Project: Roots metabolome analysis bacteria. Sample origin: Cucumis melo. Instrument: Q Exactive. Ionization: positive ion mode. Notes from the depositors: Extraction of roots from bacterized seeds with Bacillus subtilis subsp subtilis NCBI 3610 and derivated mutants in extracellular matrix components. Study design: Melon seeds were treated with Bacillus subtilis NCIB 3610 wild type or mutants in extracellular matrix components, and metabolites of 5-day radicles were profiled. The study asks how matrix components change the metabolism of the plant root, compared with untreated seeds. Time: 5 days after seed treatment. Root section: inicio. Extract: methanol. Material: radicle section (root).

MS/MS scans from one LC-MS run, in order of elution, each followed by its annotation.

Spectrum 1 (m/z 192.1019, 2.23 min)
84.0444 (14.6)[C4H6NO+]  91.0541 (100.0)[C7H7+]  96.0443 (6.6)[C5H6NO+ (loss of C6H8O)]  114.0549 (9.6)[C5H8NO2+ (loss of C6H6)]  174.0912 (31.7)[C11H12NO+ (loss of H2O)]  192.1016 (22.1)[precursor]
Interpretation: Ion formula C11H14NO2+; adduct and structure open. Confidence 1.00.

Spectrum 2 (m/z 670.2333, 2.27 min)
107.0489 (28.6)[C7H7O+]  124.0392 (40.0)[C6H6NO2+]  268.0810 (100.0)[C12H14NO6+]  374.1234 (30.5)[C19H20NO7+]
Interpretation: Best ion formula, uncertain: C30H40NO16+. Confidence 0.50.

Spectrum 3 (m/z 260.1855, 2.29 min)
88.0756 (56.8)[C4H10NO+]  106.0861 (100.0)[C4H12NO2+]  199.1321 (20.8)[C11H19O3+ (loss of C2H7NO)]  242.1747 (30.6)[C13H24NO3+ (loss of H2O)]  260.1845 (22.0)[precursor]
Interpretation: Ion formula C13H26NO4+; adduct and structure open. Confidence 1.00.

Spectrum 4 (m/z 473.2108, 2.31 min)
85.0284 (24.2)[C4H5O2+]  97.0283 (18.9)[C5H5O2+]  115.0389 (12.8)[C5H7O3+]  127.0385 (9.5)[C6H7O3+]  133.0491 (12.2)[C5H9O4+]  144.0806 (67.9)[C10H10N+]  158.0966 (22.1)[C11H12N+]  160.0754 (10.5)[C10H10NO+]  162.0911 (85.3)[C10H12NO+]  174.0909 (10.8)[C11H12NO+]  186.0910 (61.7)[C12H12NO+]  204.1016 (100.0)[C12H14NO2+]  258.1118 (21.8)[C15H16NO3+]  270.1115 (9.1)  276.1226 (30.5)[C15H18NO4+]  288.1220 (27.2)  306.1324 (30.5)[C16H20NO5+]  438.1731 (11.6)
Interpretation: Likely formula C21H29NO10 ([M+NH4]+, ion C21H33N2O10+). Confidence 0.97.

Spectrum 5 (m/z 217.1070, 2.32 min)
83.0491 (17.6)[C5H7O+]  89.0596 (9.2)[C4H9O2+]  101.0595 (13.8)[C5H9O2+]  111.0438 (64.8)[C6H7O2+]  127.0749 (4.7)[C7H11O2+ (loss of C3H6O3)]  129.0543 (19.7)[C6H9O3+ (loss of C4H8O2)]  155.0700 (100.0)[C8H11O3+ (loss of C2H6O2)]  173.0806 (91.5)[C8H13O4+ (loss of C2H4O)]  199.0959 (10.5)[C10H15O4+ (loss of H2O)]  217.1068 (68.4)[precursor]
Interpretation: Ion formula C10H17O5+; adduct and structure open. Confidence 0.99.

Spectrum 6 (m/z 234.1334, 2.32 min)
89.0597 (4.1)[C4H9O2+]  101.0596 (4.3)[C5H9O2+]  111.0439 (23.4)[C6H7O2+]  129.0545 (7.0)[C6H9O3+]  155.0700 (36.1)[C8H11O3+ (loss of C2H9NO2)]  173.0807 (48.9)[C8H13O4+ (loss of C2H7NO)]  199.0960 (7.0)[C10H15O4+ (loss of H2O + NH3)]  217.1069 (100.0)[C10H17O5+ (loss of NH3)]
Interpretation: Ion formula C10H20NO5+; adduct and structure open. Confidence 1.00.

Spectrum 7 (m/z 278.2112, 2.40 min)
91.0541 (54.8)[C7H7+]  97.1009 (7.4)[C7H13+]  125.0956 (5.8)[C8H13O+]  136.1119 (48.4)[C9H14N+]  186.1486 (15.8)[C10H20NO2+ (loss of C7H8)]  278.2108 (100.0)[precursor]
Interpretation: Ion formula C17H28NO2+; adduct and structure open. Confidence 1.00.

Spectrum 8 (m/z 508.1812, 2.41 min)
106.0287 (6.2)[C6H4NO+]  107.0489 (30.5)[C7H7O+]  124.0391 (48.5)[C6H6NO2+]  250.0700 (4.3)[C12H12NO5+]  268.0808 (100.0)[C12H14NO6+]  374.1229 (14.8)[C19H20NO7+]
Interpretation: Best ion formula, uncertain: C24H30NO11+. Class: Organooxygen compounds. Confidence 0.85.

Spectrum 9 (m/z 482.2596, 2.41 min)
85.0285 (18.0)[C4H5O2+]  93.0698 (18.0)[C7H9+]  95.0855 (12.4)[C7H11+]  97.0282 (13.7)[C5H5O2+]  97.0647 (92.9)[C6H9O+]  107.0854 (16.7)[C8H11+]  109.1010 (10.5)[C8H13+]  115.0388 (8.8)[C5H7O3+]  127.0388 (8.9)[C6H7O3+]  133.0494 (7.2)[C5H9O4+]  135.1166 (89.6)[C10H15+]  145.0492 (6.7)[C6H9O4+]  153.1272 (68.3)[C10H17O+]  171.1377 (100.0)[C10H19O2+]
Interpretation: Likely formula C21H36O11 ([M+NH4]+, ion C21H40NO11+). Confidence 0.98.

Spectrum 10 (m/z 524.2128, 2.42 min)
85.0284 (7.0)[C4H5O2+]  131.0853 (12.3)[C10H11+]  157.0646 (8.6)[C11H9O+]  159.0803 (37.6)[C11H11O+]  185.0592 (9.1)[C12H9O2+]  203.0700 (100.0)[C12H11O3+]  221.0808 (6.2)[C12H13O4+]  233.0811 (5.5)[C13H13O4+]
Interpretation: Likely formula C25H30O11 ([M+NH4]+, ion C25H34NO11+). Confidence 0.99.

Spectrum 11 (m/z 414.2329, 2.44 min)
85.0284 (100.0)[C4H5O2+]  91.0388 (5.2)[C3H7O3+]  97.0283 (60.3)[C5H5O2+]  99.0439 (4.6)[C5H7O2+]  109.0283 (9.4)[C6H5O2+]  115.0389 (32.7)[C5H7O3+]  127.0388 (47.9)[C6H7O3+]  133.0493 (34.4)[C5H9O4+]  145.0493 (76.5)[C6H9O4+]  163.0599 (16.5)[C6H11O5+]  223.0598 (5.9)[C11H11O5+]  241.0701 (9.1)  259.0808 (7.5)
Interpretation: Likely formula C17H32O10 ([M+NH4]+, ion C17H36NO10+). Confidence 1.00.
Candidates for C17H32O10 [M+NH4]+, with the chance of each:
hexyl 6-O-pentopyranosylhexopyranoside, CCCCCCOC1OC(COC2OCC(O)C(O)C2O)C(O)C(O)C1O: 0.42
1-Hexanol arabinosylglucoside, CCCCCCOC1OC(COC2OC(CO)C(O)C2O)C(O)C(O)C1O: 0.09
not listed: 0.49

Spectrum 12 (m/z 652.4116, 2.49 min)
87.0440 (14.3)[C4H7O2+]  89.0596 (100.0)[C4H9O2+]  131.0702 (4.3)[C6H11O3+]  133.0857 (60.2)[C6H13O3+]  177.1119 (16.2)[C8H17O4+]
Interpretation: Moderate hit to HO-PEG14-OH, OCCOCCOCCOCCOCCOCCOCCOCCOCCOCCOCCOCCOCCOCCO; C28H58O15 as [M+NH4]+. The formula is firmer than the structure.

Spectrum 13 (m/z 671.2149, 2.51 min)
107.0490 (51.4)[C7H7O+]  245.0627 (100.0)[C8H14NaO7+]  361.1100 (98.2)[C13H22NaO10+]  671.2145 (39.2)[precursor]
Interpretation: Likely formula C28H40O17 ([M+Na]+, ion C28H40NaO17+). Confidence 0.99.

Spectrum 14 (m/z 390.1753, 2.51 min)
105.0334 (15.8)[C7H5O+]  149.0596 (100.0)[C9H9O2+]  211.0960 (14.8)[C11H15O4+]
Interpretation: Likely formula C17H24O9 ([M+NH4]+, ion C17H28NO9+). Confidence 1.00.
Candidates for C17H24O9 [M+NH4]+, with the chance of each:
O=C(OCCOCCOC1OC(CO)C(O)C(O)C1O)c1ccccc1 (in silico): 0.22
not listed: 0.78

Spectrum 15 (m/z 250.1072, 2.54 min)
84.0808 (20.4)[C5H10N+]  121.0283 (100.0)[C7H5O2+]  130.0861 (62.0)[C6H12NO2+]
Interpretation: Likely formula C13H15NO4 ([M+H]+, ion C13H16NO4+). Confidence 0.98.
Candidates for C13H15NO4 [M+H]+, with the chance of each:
1-(4-hydroxybenzoyl)piperidine-2-carboxylic acid, O=C(O)C1CCCCN1C(=O)c1ccc(O)cc1: 0.12
1-(4-hydroxybenzoyl)-2-methylpyrrolidine-2-carboxylic acid, CC1(C(=O)O)CCCN1C(=O)c1ccc(O)cc1: 0.05
not listed: 0.83

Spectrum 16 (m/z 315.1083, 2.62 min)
81.0699 (1.9)[C6H9+]  95.0853 (5.8)[C7H11+]  97.0646 (4.8)[C6H9O+]  147.1160 (1.8)  159.0914 (28.1)[C10H11N2+]  183.1378 (11.1)  184.0868 (29.8)[C11H10N3+]  214.0976 (8.5)[C12H12N3O+]  216.1132 (5.5)[C12H14N3O+ (loss of C3HNO3)]  229.1431 (4.9)  258.0868 (42.0)[C13H12N3O3+ (loss of C2H3NO)]  272.1017 (9.4)[C14H14N3O3+ (loss of HNCO)]  283.0820 (35.4)[C14H11N4O3+ (loss of CH4O)]  315.1081 (100.0)[precursor]
Interpretation: Likely formula C15H14N4O4 ([M+H]+, ion C15H15N4O4+). Confidence 0.95.

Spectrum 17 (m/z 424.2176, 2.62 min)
97.0645 (4.0)[C6H9O+]  107.0853 (5.2)[C8H11+]  135.1167 (20.4)[C10H15+]  153.1272 (11.3)[C10H17O+]  181.1221 (27.7)[C11H17O2+]  199.1326 (100.0)[C11H19O3+]  227.1285 (11.1)[C12H19O4+]
Interpretation: Likely formula C18H30O10 ([M+NH4]+, ion C18H34NO10+). Confidence 0.92.

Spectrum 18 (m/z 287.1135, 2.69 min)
157.0755 (12.7)[C10H9N2+]  175.0863 (100.0)[C10H11N2O+]  184.0867 (6.0)[C11H10N3+]  186.1022 (14.7)[C11H12N3+]  202.0969 (4.4)[C11H12N3O+ (loss of C3H3NO2)]  230.0921 (66.0)[C12H12N3O2+ (loss of C2H3NO)]  255.0867 (5.9)[C13H11N4O2+ (loss of CH4O)]  257.1025 (9.3)[C13H13N4O2+ (loss of CH2O)]  269.1355 (6.4)  273.0977 (21.4)[C13H13N4O3+ (loss of CH2)]
Interpretation: Likely formula C14H14N4O3 ([M+H]+, ion C14H15N4O3+). Class: Pteridines and derivatives. Confidence 0.96.
Candidates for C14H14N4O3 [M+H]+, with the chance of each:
10-(methoxymethyl)-7,8-dimethylbenzo[g]pteridine-2,4-dione, COCn1c2nc(=O)[nH]c(=O)c-2nc2cc(C)c(C)cc21: 0.32
10-(2-hydroxyethyl)-7,8-dimethylbenzo[g]pteridine-2,4-dione, Cc1cc2nc3c(=O)[nH]c(=O)nc-3n(CCO)c2cc1C: 0.08
COCn1c(=O)nc(O)c2nc3cc(C)c(C)cc3nc21 (in silico): 0.04
Cc1cc2c(cc1C)[n+]([O-])c1c(=O)n(C)c(=O)nc-1n2C: 0.03
not listed: 0.53

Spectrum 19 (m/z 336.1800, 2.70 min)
81.0698 (28.3)[C6H9+]  83.0857 (10.8)[C6H11+]  85.0647 (12.7)[C5H9O+]  91.0540 (8.8)[C7H7+]  93.0698 (9.0)[C7H9+]  95.0854 (44.8)[C7H11+]  97.0646 (13.2)[C6H9O+]  105.0697 (14.8)[C8H9+]  119.0851 (23.3)[C9H11+]  122.0269 (8.7)  133.1008 (19.5)[C10H13+]  135.1166 (12.7)[C10H15+]  137.1326 (15.0)[C10H17+]  161.1323 (100.0)[C12H17+]  179.1428 (83.5)[C12H19O+]  197.1532 (59.6)[C12H21O2+]  319.1573 (19.3)  336.1839 (16.7)[precursor]
Interpretation: The ion is best explained as C18H26NO5+.

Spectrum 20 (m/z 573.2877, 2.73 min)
333.0785 (76.5)[C11H18NaO10+]  335.0941 (36.0)[C11H20NaO10+]  573.2870 (100.0)[precursor]
Interpretation: Likely formula C26H46O12 ([M+Na]+, ion C26H46NaO12+). Confidence 0.99.

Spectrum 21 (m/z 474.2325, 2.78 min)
85.0284 (100.0)[C4H5O2+]  87.0440 (5.8)[C4H7O2+]  97.0284 (70.7)[C5H5O2+]  109.0287 (6.0)[C6H5O2+]  115.0387 (38.6)[C5H7O3+]  127.0390 (49.1)[C6H7O3+]  133.0492 (33.3)[C5H9O4+]  145.0495 (65.7)[C6H9O4+]  145.1011 (62.1)[C11H13+]  150.0760 (4.3)[C5H12NO4+]  163.0600 (8.4)[C6H11O5+]  223.0603 (4.8)[C11H11O5+]  232.0279 (4.1)  241.0711 (5.1)[C11H13O6+]  248.9127 (4.3)
Interpretation: Likely formula C22H32O10 ([M+NH4]+, ion C22H36NO10+). Confidence 0.99.

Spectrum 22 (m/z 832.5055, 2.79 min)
105.0699 (5.4)[C8H9+]  109.1012 (6.1)[C8H13+]  127.1116 (14.4)[C8H15O+]  143.1065 (4.4)[C8H15O2+]  159.1168 (5.7)[C12H15+]  161.1326 (4.3)[C12H17+]  173.1326 (6.0)[C13H17+]  175.1479 (12.9)[C13H19+]  189.1637 (5.1)[C14H21+]  269.1892 (4.2)[C19H25O+]  419.3322 (6.1)[C30H43O+]  437.3408 (35.2)[C30H45O2+]  455.3512 (100.0)[C30H47O3+]  473.3620 (16.3)[C30H49O4+]
Interpretation: Likely formula C42H70O15 ([M+NH4]+, ion C42H74NO15+). Confidence 0.95.

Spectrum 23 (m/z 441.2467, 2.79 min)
201.0365 (14.7)[C6H10NaO6+]  203.0523 (14.5)[C6H12NaO6+]  261.1824 (6.9)[C15H26NaO2+]  263.1976 (17.8)[C15H28NaO2+]  279.1562 (3.2)[C14H24NaO4+]  279.1903 (0.8)  441.2458 (100.0)[precursor]
Interpretation: Likely formula C21H38O8 ([M+Na]+, ion C21H38NaO8+). Confidence 0.99.

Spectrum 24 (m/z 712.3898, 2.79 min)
83.0491 (11.7)[C5H7O+]  95.0491 (4.9)[C6H7O+]  97.0644 (4.7)[C6H9O+]  123.0802 (4.6)[C8H11O+]  133.1007 (5.1)[C10H13+]  135.0803 (15.2)[C9H11O+]  147.1170 (9.4)[C11H15+]  159.1165 (4.7)[C12H15+]  161.0959 (13.8)[C11H13O+]  163.0754 (8.5)[C10H11O2+]  189.1269 (9.5)[C13H17O+]  323.1994 (17.7)[C22H27O2+]  341.2117 (11.9)[C22H29O3+]  365.2121 (8.4)[C24H29O3+]  383.2215 (9.2)[C24H31O4+]  401.2316 (100.0)[C24H33O5+]  479.2776 (13.5)  497.2886 (44.0)
Interpretation: Likely formula C36H54O13 ([M+NH4]+, ion C36H58NO13+). Confidence 0.96.

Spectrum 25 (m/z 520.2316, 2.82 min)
76.0218 (8.1)[C2H6NS+]  81.0698 (5.9)[C6H9+]  116.0163 (5.7)[C4H6NOS+]  144.0110 (6.4)[C5H6NO2S+]  149.1327 (4.3)[C11H17+]  151.1110 (4.9)[C10H15O+]  162.0218 (26.4)[C5H8NO3S+]  177.1275 (6.8)[C12H17O+]  179.0482 (18.6)  195.1375 (6.5)[C12H19O2+]  212.1644 (4.5)[C12H22NO2+]  252.1419 (11.0)[C14H22NOS+]  270.1518 (18.7)[C14H24NO2S+]  288.1626 (13.9)[C14H26NO3S+]  355.1681 (4.3)[C17H27N2O4S+]  373.1790 (100.0)[C17H29N2O5S+]  502.2260 (4.4)  520.2366 (4.3)[precursor]
Interpretation: Likely formula C22H37N3O9S ([M+H]+, ion C22H38N3O9S+). Confidence 0.92.

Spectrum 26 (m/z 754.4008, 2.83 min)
95.0491 (60.4)[C6H7O+]  97.0647 (30.8)[C6H9O+]  107.0853 (14.1)[C8H11+]  111.0801 (25.3)[C7H11O+]  123.0802 (17.2)[C8H11O+]  135.0802 (17.6)[C9H11O+]  135.1164 (19.4)  145.1010 (15.5)[C11H13+]  159.1166 (27.9)[C12H15+]  161.0958 (27.1)[C11H13O+]  171.1163 (13.6)  187.1120 (31.4)[C13H15O+]  215.1063 (17.4)  257.1534 (15.3)  461.2683 (33.4)  479.2779 (74.3)  497.2897 (100.0)[C30H41O6+]  515.2971 (16.0)
Interpretation: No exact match. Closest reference: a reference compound, CC(=O)OC(C)(C)C=CC(=O)C(C)(O)C1C(O)CC2(C)C3CC=C4C(C=C(OC5OC(CO)C(O)C(O)C5O)C(=O)C4(C)C)C3(C)C(=O)CC12C ([M+NH4]+ 736.3903), shifted by +18.0106 (+H2O). (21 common, 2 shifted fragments) Ion formula C38H60NO14+. The formula is firmer than the structure.

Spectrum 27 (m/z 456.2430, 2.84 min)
85.0284 (100.0)[C4H5O2+]  87.0437 (7.8)[C4H7O2+]  97.0283 (97.3)[C5H5O2+]  99.1166 (9.9)[C7H15+]  109.0280 (17.1)[C6H5O2+]  115.0388 (57.4)[C5H7O3+]  127.0388 (55.1)[C6H7O3+]  133.0493 (61.3)[C5H9O4+]  144.0657 (4.7)  145.0493 (71.2)[C6H9O4+]  145.1221 (13.3)[C8H17O2+]  163.0600 (11.2)[C6H11O5+]  199.0600 (8.1)[C9H11O5+]  223.0600 (10.6)[C11H11O5+]  241.0705 (16.1)[C11H13O6+]  259.0802 (12.0)  259.1528 (9.1)[C13H23O5+]  289.1621 (5.5)
Interpretation: Likely formula C19H34O11 ([M+NH4]+, ion C19H38NO11+). Confidence 0.99.

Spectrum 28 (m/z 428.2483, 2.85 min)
85.0284 (100.0)[C4H5O2+]  91.0386 (4.0)[C3H7O3+]  97.0283 (53.9)[C5H5O2+]  109.0279 (10.6)[C6H5O2+]  115.0388 (30.3)[C5H7O3+]  127.0387 (49.4)[C6H7O3+]  133.0493 (37.6)[C5H9O4+]  145.0493 (65.6)[C6H9O4+]  163.0597 (14.3)[C6H11O5+]  241.0708 (9.0)
Interpretation: Likely formula C18H34O10 ([M+NH4]+, ion C18H38NO10+). Class: Fatty Acyls. Confidence 1.00.

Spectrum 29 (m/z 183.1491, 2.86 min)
85.0648 (9.8)[C5H9O+ (loss of C5H10N2)]  100.0755 (12.7)[C5H10NO+ (loss of C5H9N)]  113.9635 (9.6)  131.9739 (4.3)  156.1381 (100.0)[C9H18NO+ (loss of HCN)]  183.1488 (14.2)[precursor]
Interpretation: Likely formula C10H18N2O ([M+H]+, ion C10H19N2O+). Confidence 0.94.
